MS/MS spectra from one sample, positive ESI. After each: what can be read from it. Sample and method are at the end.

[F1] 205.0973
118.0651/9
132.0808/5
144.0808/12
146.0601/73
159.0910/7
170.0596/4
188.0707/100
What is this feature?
Neutral formula C11H12N2O2 ([M+H]+); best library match Tryptophan, SMILES NC(Cc1c[nH]c2ccccc12)C(=O)O. Ambiguous: O=C(O)CNCc1c[nH]c2ccccc12 fits too. RT 77 s.
Annotated peaks: 118.0651 C8H8N+ loss of C3H5NO2; 132.0808 C9H10N+ loss of C2H3NO2; 144.0808 C10H10N+ loss of CH3NO2; 146.0601 C9H8NO+ loss of C2H5NO; 159.0910 C10H11N2+ loss of CH2O2; 170.0596 C11H8NO+ loss of H2O + NH3; 188.0707 C11H10NO2+ loss of NH3

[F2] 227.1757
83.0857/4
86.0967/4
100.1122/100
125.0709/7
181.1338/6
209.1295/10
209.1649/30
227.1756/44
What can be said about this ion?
Composition C12H23N2O2+; not identified further. (p = 1.00). RT 78 s.
Annotated peaks: 83.0857 C6H11+ loss of C6H12N2O2; 100.1122 C6H14N+ loss of C6H9NO2; 125.0709 C6H9N2O+ loss of C6H14O; 181.1338 C10H17N2O+ loss of C2H6O; 209.1649 C12H21N2O+ loss of H2O; 227.1756 C12H23N2O2+ precursor

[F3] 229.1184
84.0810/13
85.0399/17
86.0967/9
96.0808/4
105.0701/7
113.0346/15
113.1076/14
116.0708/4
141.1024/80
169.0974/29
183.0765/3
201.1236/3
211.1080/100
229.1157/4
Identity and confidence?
Likely formula C10H16N2O4 ([M+H]+, ion C10H17N2O4+). Class: Carboxylic acids and derivatives. (p = 0.96). RT 79 s.
Possible structures for C10H16N2O4 [M+H]+ (probability): 0.17 CC(C)CC1NC(=O)C(CC(=O)O)NC1=O; 0.04 2-(5-butan-2-yl-3,6-dioxopiperazin-2-yl)acetic acid, CCC(C)C1NC(=O)C(CC(=O)O)NC1=O (in silico); 0.79 none of these
Annotated peaks: 84.0810 C5H10N+ loss of C5H7NO4; 85.0399 C3H5N2O+ loss of C7H12O3; 86.0967 C5H12N+ loss of C5H5NO4; 105.0701 C8H9+ loss of C2H8N2O4; 113.0346 C4H5N2O2+ loss of C6H12O2; 113.1076 C6H13N2+ loss of C4H4O4; 116.0708 C5H10NO2+ loss of C5H7NO2; 141.1024 C7H13N2O+ loss of C3H4O3; 169.0974 C8H13N2O2+ loss of C2H4O2; 211.1080 C10H15N2O3+ loss of H2O

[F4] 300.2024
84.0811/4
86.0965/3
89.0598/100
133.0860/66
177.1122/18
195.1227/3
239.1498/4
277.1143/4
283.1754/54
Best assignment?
Hexaethylene glycol, OCCOCCOCCOCCOCCOCCO; C12H26O7, [M+NH4]+. No standard was run. Class: Organooxygen compounds. (p = 0.94). RT 91 s.
Possible structures for C12H26O7 [M+NH4]+ (probability): 0.94 Hexaethylene glycol, OCCOCCOCCOCCOCCOCCO; 0.06 none of these
Annotated peaks: 89.0598 C4H9O2+ (piece *CCOCCO); 133.0860 C6H13O3+ (piece *CCOCCOCCO); 283.1754 C12H27O7+ loss of NH3

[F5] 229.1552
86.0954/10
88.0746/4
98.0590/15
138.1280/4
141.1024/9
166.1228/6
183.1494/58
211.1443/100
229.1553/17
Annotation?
Likely formula C11H20N2O3 ([M+H]+, ion C11H21N2O3+). (p = 0.99). RT 97 s.
Possible structures for C11H20N2O3 [M+H]+ (probability): 0.09 CC(C)CC1NC(=O)C(CCCO)NC1=O (in silico); 0.04 5S-hydroxynorvaline-S-Ile, CCC(C)C1NC(=O)C(CCCO)NC1=O; 0.87 none of these
Annotated peaks: 141.1024 C7H13N2O+ loss of C4H8O2; 166.1228 C10H16NO+ loss of CH5NO2; 183.1494 C10H19N2O+ loss of CH2O2; 211.1443 C11H19N2O2+ loss of H2O; 229.1553 C11H21N2O3+ precursor

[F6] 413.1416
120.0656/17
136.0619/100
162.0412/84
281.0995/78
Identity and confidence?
C15H20N6O8, seen as [M+H]+. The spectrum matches N6-Threonylcarbamoyladenosine, CC(O)C(NC(=O)Nc1ncnc2c1ncn2C1OC(CO)C(O)C1O)C(=O)O (MSI level 2). Compound class: Nucleosides, nucleotides, and analogues > Purine nucleosides. RT 101 s.
Annotated peaks: 120.0656 C4H10NO3+ (piece *NC(C(=O)O)C(C)O); 136.0619 C5H6N5+ protonated adenine; 162.0412 C6H4N5O+; 281.0995 C10H13N6O4+ (piece *n1cnc2c(NC(=O)NC(C(=O)O)C(C)O)ncnc21)

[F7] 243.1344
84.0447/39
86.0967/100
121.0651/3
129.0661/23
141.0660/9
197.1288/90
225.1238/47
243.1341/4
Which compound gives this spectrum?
Likely formula C11H18N2O4 ([M+H]+, ion C11H19N2O4+). Class: Carboxylic acids and derivatives. (p = 0.84). RT 103 s.
Possible structures for C11H18N2O4 [M+H]+ (probability): 0.07 3-(5-butan-2-yl-3,6-dioxopiperazin-2-yl)propanoic acid, CCC(C)C1NC(=O)C(CCC(=O)O)NC1=O; 0.06 PyroglutamylIsoleucine, CCC(C)C(NC(=O)C1CCC(=O)N1)C(=O)O; 0.05 Pyroglutamylleucine, CC(C)CC(NC(=O)C1CCC(=O)N1)C(=O)O; 0.82 none of these
Annotated peaks: 84.0447 C4H6NO+ loss of C7H13NO3; 86.0967 C5H12N+ loss of C6H7NO4; 129.0661 C5H9N2O2+ loss of C6H10O2; 141.0660 C6H9N2O2+ loss of C5H10O2; 197.1288 C10H17N2O2+ loss of CH2O2; 225.1238 C11H17N2O3+ loss of H2O; 243.1341 C11H19N2O4+ precursor

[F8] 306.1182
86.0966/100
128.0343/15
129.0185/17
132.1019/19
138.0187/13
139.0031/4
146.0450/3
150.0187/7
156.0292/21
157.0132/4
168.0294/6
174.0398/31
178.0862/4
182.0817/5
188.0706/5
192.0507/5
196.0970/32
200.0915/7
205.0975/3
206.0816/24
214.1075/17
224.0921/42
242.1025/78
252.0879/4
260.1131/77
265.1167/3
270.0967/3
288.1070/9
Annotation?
Composition C12H20NO8+; not identified further. Class: Carboxylic acids and derivatives. (p = 1.00). RT 105 s.
Annotated peaks: 86.0966 C5H12N+; 128.0343 C5H6NO3+ loss of C7H14O5; 129.0185 C5H5O4+ loss of C7H15NO4; 132.1019 C6H14NO2+ loss of C6H6O6; 138.0187 C6H4NO3+ loss of C6H16O5; 150.0187 C7H4NO3+ loss of C5H16O5; 156.0292 C6H6NO4+ loss of C6H14O4; 157.0132 C6H5O5+ loss of C6H15NO3; 168.0294 C7H6NO4+ loss of C5H14O4; 174.0398 C6H8NO5+ loss of C6H12O3; 178.0862 C10H12NO2+ loss of C2H8O6; 182.0817 C9H12NO3+ loss of C3H8O5; 188.0706 C11H10NO2+ loss of CH10O6; 192.0507 C6H10NO6+ loss of C6H10O2; 196.0970 C10H14NO3+ loss of C2H6O5; 200.0915 C9H14NO4+ loss of C3H6O4; 206.0816 C11H12NO3+ loss of CH8O5; 214.1075 C10H16NO4+ loss of C2H4O4; 224.0921 C11H14NO4+ loss of CH6O4; 242.1025 C11H16NO5+ loss of CH2O2 + H2O; 260.1131 C11H18NO6+ loss of CH2O2; 288.1070 C12H18NO7+ loss of H2O

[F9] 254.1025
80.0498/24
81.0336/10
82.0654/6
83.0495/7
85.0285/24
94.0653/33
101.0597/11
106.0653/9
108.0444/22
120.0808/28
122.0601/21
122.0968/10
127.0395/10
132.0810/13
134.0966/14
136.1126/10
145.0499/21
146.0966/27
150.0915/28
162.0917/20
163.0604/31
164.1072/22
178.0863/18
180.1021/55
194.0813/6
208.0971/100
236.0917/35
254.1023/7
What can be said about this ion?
Likely formula C12H15NO5 ([M+H]+, ion C12H16NO5+). (p = 0.93). RT 107 s.
Possible structures for C12H15NO5 [M+H]+ (probability): 0.07 O=Cc1ccc(CO)n1CCCCC(=O)C(=O)O (in silico); 0.04 2-(2-formylpyrrol-1-yl)heptanedioic acid, O=Cc1cccn1C(CCCCC(=O)O)C(=O)O; 0.89 none of these
Annotated peaks: 80.0498 C5H6N+ loss of C7H10O5; 81.0336 C5H5O+ loss of C7H11NO4; 82.0654 C5H8N+ loss of C7H8O5; 83.0495 C5H7O+ loss of C7H9NO4; 85.0285 C4H5O2+ loss of C8H11NO3; 94.0653 C6H8N+ loss of C6H8O5; 101.0597 C5H9O2+ loss of C7H7NO3; 106.0653 C7H8N+ loss of C5H8O5; 108.0444 C6H6NO+ loss of C6H10O4; 120.0808 C8H10N+ loss of C4H6O5; 122.0601 C7H8NO+ loss of C5H8O4; 122.0968 C8H12N+ loss of C4H4O5; 127.0395 C6H7O3+ loss of C6H9NO2; 132.0810 C9H10N+ loss of C3H6O5; 134.0966 C9H12N+ loss of C3H4O5; 136.1126 C9H14N+ loss of C3H2O5; 145.0499 C6H9O4+ loss of C6H7NO; 146.0966 C10H12N+ loss of C2H4O5; 150.0915 C9H12NO+ loss of C3H4O4; 162.0917 C10H12NO+ loss of C2H4O4; 163.0604 C6H11O5+ loss of C6H5N; 164.1072 C10H14NO+ loss of C2H2O4; 178.0863 C10H12NO2+ loss of C2H4O3; 180.1021 C10H14NO2+ loss of C2H2O3; 194.0813 C10H12NO3+ loss of C2H4O2; 208.0971 C11H14NO3+ loss of CH2O2; 236.0917 C12H14NO4+ loss of H2O; 254.1023 C12H16NO5+ precursor

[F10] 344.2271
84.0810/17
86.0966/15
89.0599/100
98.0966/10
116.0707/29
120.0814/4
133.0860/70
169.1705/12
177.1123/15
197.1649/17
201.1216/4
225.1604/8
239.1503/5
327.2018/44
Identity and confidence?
Composition C14H34NO8+; not identified further. Class: Organooxygen compounds. (p = 1.00). RT 108 s.
Annotated peaks: 89.0599 C4H9O2+; 133.0860 C6H13O3+; 177.1123 C8H17O4+ loss of C6H17NO4; 239.1503 C10H23O6+ loss of C4H11NO2; 327.2018 C14H31O8+ loss of NH3

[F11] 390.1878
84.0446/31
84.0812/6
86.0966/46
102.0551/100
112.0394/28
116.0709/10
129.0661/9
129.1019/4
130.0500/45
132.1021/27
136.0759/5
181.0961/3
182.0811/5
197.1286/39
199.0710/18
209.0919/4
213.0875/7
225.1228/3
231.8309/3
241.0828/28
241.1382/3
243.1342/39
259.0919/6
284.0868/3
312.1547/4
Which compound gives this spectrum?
Likely formula C16H27N3O8 ([M+H]+, ion C16H28N3O8+). (p = 0.98). RT 109 s.
Annotated peaks: 84.0446 C4H6NO+; 84.0812 C5H10N+; 86.0966 C5H12N+; 102.0551 C4H8NO2+; 112.0394 C5H6NO2+; 116.0709 C5H10NO2+; 129.0661 C5H9N2O2+; 130.0500 C5H8NO3+; 132.1021 C6H14NO2+; 136.0759 C8H10NO+; 182.0811 C9H12NO3+; 197.1286 C10H17N2O2+ loss of C6H11NO6; 199.0710 C8H11N2O4+ loss of C8H17NO4; 209.0919 C10H13N2O3+ loss of C6H15NO5; 213.0875 C9H13N2O4+ loss of C7H15NO4; 241.0828 C10H13N2O5+ loss of C6H15NO3; 243.1342 C11H19N2O4+ loss of C5H9NO4; 259.0919 C10H15N2O6+ loss of C6H13NO2; 312.1547 C14H22N3O5+ loss of C2H6O3

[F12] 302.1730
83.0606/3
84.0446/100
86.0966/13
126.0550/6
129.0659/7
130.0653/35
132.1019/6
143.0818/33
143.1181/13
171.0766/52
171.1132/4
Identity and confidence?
Likely formula C13H23N3O5 ([M+H]+, ion C13H24N3O5+). Class: Carboxylic acids and derivatives. (p = 0.96). RT 110 s.
Annotated peaks: 84.0446 C4H6NO+; 86.0966 C5H12N+; 126.0550 C6H8NO2+ loss of C7H16N2O3; 129.0659 C5H9N2O2+ loss of C8H15NO3; 130.0653 C9H8N+ loss of C4H16N2O5; 132.1019 C6H14NO2+ loss of C7H10N2O3; 143.0818 C6H11N2O2+ loss of C7H13NO3; 143.1181 C7H15N2O+ loss of C6H9NO4; 171.0766 C7H11N2O3+ loss of C6H13NO2

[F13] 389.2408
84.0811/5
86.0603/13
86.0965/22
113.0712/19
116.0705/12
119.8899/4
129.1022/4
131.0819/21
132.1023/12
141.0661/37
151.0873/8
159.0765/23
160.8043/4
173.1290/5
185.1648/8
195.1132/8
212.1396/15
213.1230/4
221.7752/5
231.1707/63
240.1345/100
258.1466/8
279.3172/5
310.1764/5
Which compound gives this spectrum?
Likely formula C17H32N4O6 ([M+H]+, ion C17H33N4O6+). (p = 0.95). RT 111 s.
Annotated peaks: 84.0811 C5H10N+; 86.0603 C4H8NO+; 86.0965 C5H12N+; 113.0712 C5H9N2O+; 116.0705 C5H10NO2+; 129.1022 C6H13N2O+; 131.0819 C5H11N2O2+; 132.1023 C6H14NO2+; 141.0661 C6H9N2O2+; 151.0873 C8H11N2O+; 159.0765 C6H11N2O3+; 173.1290 C8H17N2O2+; 185.1648 C10H21N2O+; 195.1132 C10H15N2O2+ loss of C7H18N2O4; 212.1396 C10H18N3O2+ loss of C7H15NO4; 213.1230 C10H17N2O3+ loss of C7H16N2O3; 231.1707 C11H23N2O3+ loss of C6H10N2O3; 240.1345 C11H18N3O3+ loss of C6H15NO3; 310.1764 C15H24N3O4+ loss of C2H9NO2

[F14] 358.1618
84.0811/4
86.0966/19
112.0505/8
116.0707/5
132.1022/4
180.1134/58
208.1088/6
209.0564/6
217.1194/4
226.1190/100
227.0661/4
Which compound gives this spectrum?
Likely formula C15H23N3O7 ([M+H]+, ion C15H24N3O7+). (p = 0.97). RT 111 s.
Annotated peaks: 86.0966 C5H12N+; 112.0505 C4H6N3O+; 116.0707 C5H10NO2+; 132.1022 C6H14NO2+; 180.1134 C9H14N3O+ loss of C6H10O6; 208.1088 C10H14N3O2+ loss of C5H10O5; 209.0564 C9H9N2O4+ loss of C6H15NO3; 226.1190 C10H16N3O3+ loss of C5H8O4

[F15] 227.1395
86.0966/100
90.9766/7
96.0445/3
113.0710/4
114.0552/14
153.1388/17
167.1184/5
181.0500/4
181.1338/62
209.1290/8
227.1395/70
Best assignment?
Likely formula C11H18N2O3 ([M+H]+, ion C11H19N2O3+). Class: Carboxylic acids and derivatives. (p = 0.95). RT 112 s.
Possible structures for C11H18N2O3 [M+H]+ (probability): 0.27 CC(C)CC1NC(=O)C2C(O)CCN2C1=O; 0.12 cyclo(L-Leu-L-4-Hyp), CC(C)CC1NC(=O)C2CC(O)CN2C1=O; 0.09 cyclo(2-Hydroxy-Pro-Leu), CC(C)CC1NC(=O)C2(O)CCCN2C1=O; 0.06 CCC(C)C1NC(=O)C2C(O)CCN2C1=O; 0.06 CC(C)CC1N=C(O)C2CCC(O)N2C1=O; 0.40 none of these
Annotated peaks: 86.0966 C5H12N+ loss of C6H7NO3; 114.0552 C5H8NO2+ loss of C6H11NO; 153.1388 C9H17N2+ loss of C2H2O3; 167.1184 C9H15N2O+ loss of C2H4O2; 181.1338 C10H17N2O+ loss of CH2O2; 209.1290 C11H17N2O2+ loss of H2O; 227.1395 C11H19N2O3+ precursor

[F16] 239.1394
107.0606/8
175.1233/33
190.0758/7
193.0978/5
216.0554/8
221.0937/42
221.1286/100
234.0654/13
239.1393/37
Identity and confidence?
Likely formula C12H18N2O3 ([M+H]+, ion C12H19N2O3+). (p = 0.93). RT 113 s.
Annotated peaks: 107.0606 C6H7N2+ loss of C6H12O3; 175.1233 C11H15N2+ loss of CH2O2 + H2O; 193.0978 C10H13N2O2+ loss of C2H6O; 221.1286 C12H17N2O2+ loss of H2O; 239.1393 C12H19N2O3+ precursor

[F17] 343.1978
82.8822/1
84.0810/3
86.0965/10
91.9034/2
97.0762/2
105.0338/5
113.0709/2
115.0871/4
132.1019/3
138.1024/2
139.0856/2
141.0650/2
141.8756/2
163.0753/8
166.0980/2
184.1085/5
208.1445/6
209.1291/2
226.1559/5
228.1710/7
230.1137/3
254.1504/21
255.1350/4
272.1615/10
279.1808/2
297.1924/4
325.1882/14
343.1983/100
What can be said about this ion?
Formula C15H26N4O5 ([M+H]+), rings plus double bonds: 5. No structure assigned. RT 114 s.
Annotated peaks: 84.0810 C5H10N+; 86.0965 C5H12N+; 97.0762 C5H9N2+; 105.0338 C7H5O+; 113.0709 C5H9N2O+; 115.0871 C5H11N2O+; 132.1019 C6H14NO2+; 138.1024 C7H12N3+; 141.0650 C6H9N2O2+; 163.0753 C10H11O2+ loss of C5H16N4O3; 166.0980 C8H12N3O+ loss of C7H15NO4; 184.1085 C8H14N3O2+ loss of C7H13NO3; 208.1445 C11H18N3O+ loss of C4H9NO4; 209.1291 C11H17N2O2+ loss of C4H10N2O3; 226.1559 C11H20N3O2+ loss of C4H7NO3; 228.1710 C11H22N3O2+ loss of C4H5NO3; 230.1137 C9H16N3O4+ loss of C6H11NO; 254.1504 C12H20N3O3+ loss of C3H7NO2; 255.1350 C12H19N2O4+ loss of C3H8N2O; 272.1615 C12H22N3O4+ loss of C3H5NO; 279.1808 C14H23N4O2+ loss of CH2O2 + H2O; 297.1924 C14H25N4O3+ loss of CH2O2; 325.1882 C15H25N4O4+ loss of H2O; 343.1983 C15H27N4O5+ precursor

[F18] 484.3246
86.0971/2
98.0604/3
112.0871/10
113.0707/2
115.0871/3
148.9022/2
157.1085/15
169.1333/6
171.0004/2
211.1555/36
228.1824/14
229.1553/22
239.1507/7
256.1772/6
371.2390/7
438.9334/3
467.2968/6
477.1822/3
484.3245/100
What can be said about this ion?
Likely formula C22H41N7O5 ([M+H]+, ion C22H42N7O5+). (p = 0.98). RT 114 s.
Possible structures for C22H41N7O5 [M+H]+ (probability): 0.08 CCC(C)C(NC(=O)C1CCCN1C(=O)C(NC(=O)C(N)CCCNC(=N)N)C(C)C)C(=O)O (in silico); 0.07 CC(C)CC(NC(=O)C1CCCN1C(=O)C(NC(=O)C(N)CCCNC(=N)N)C(C)C)C(=O)O (in silico); 0.85 none of these
Annotated peaks: 86.0971 C5H12N+; 98.0604 C5H8NO+; 112.0871 C5H10N3+; 113.0707 C5H9N2O+; 115.0871 C5H11N2O+; 157.1085 C6H13N4O+; 169.1333 C9H17N2O+; 211.1555 C10H19N4O+; 228.1824 C10H22N5O+; 229.1553 C11H21N2O3+; 239.1507 C11H19N4O2+; 256.1772 C11H22N5O2+; 371.2390 C16H31N6O4+ loss of C6H11NO; 467.2968 C22H39N6O5+ loss of NH3; 484.3245 C22H42N7O5+ precursor

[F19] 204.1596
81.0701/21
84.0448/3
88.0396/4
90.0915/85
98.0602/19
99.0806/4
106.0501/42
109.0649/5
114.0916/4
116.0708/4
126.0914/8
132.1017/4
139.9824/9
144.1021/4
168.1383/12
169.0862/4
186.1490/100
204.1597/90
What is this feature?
Likely formula C10H21NO3 ([M+H]+, ion C10H22NO3+). (p = 0.98). RT 115 s.
Possible structures for C10H21NO3 [M+H]+ (probability): 0.06 6-hydroxy-N-(4-hydroxybutyl)hexanamide, O=C(CCCCCO)NCCCCO; 0.05 CCCC(O)CC(=O)NCCCCO (in silico); 0.89 none of these
Annotated peaks: 81.0701 C6H9+ loss of C4H13NO3; 88.0396 C3H6NO2+ loss of C7H16O; 90.0915 C4H12NO+ loss of C6H10O2; 98.0602 C5H8NO+ loss of C5H14O2; 99.0806 C6H11O+ loss of C4H11NO2; 106.0501 C3H8NO3+ loss of C7H14; 109.0649 C7H9O+ loss of C3H13NO2; 126.0914 C7H12NO+ loss of C3H10O2; 132.1017 C6H14NO2+ loss of C4H8O; 144.1021 C7H14NO2+ loss of C3H8O; 168.1383 C10H18NO+ loss of 2 H2O; 186.1490 C10H20NO2+ loss of H2O; 204.1597 C10H22NO3+ precursor

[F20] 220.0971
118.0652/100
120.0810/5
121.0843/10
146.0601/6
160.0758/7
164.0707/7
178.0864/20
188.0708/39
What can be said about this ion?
Composition C12H14NO3+; not identified further. (p = 1.00). RT 116 s.
Annotated peaks: 118.0652 C8H8N+ loss of C4H6O3; 120.0810 C8H10N+ loss of C4H4O3; 146.0601 C9H8NO+ loss of C3H6O2; 160.0758 C10H10NO+ loss of C2H4O2; 164.0707 C9H10NO2+ loss of C3H4O; 178.0864 C10H12NO2+ loss of C2H2O; 188.0708 C11H10NO2+ loss of CH4O

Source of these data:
Organism: Bacillus subtilis
Acquired on: Q Exactive
Title: Bacillus-Fungus interaction IV
MassIVE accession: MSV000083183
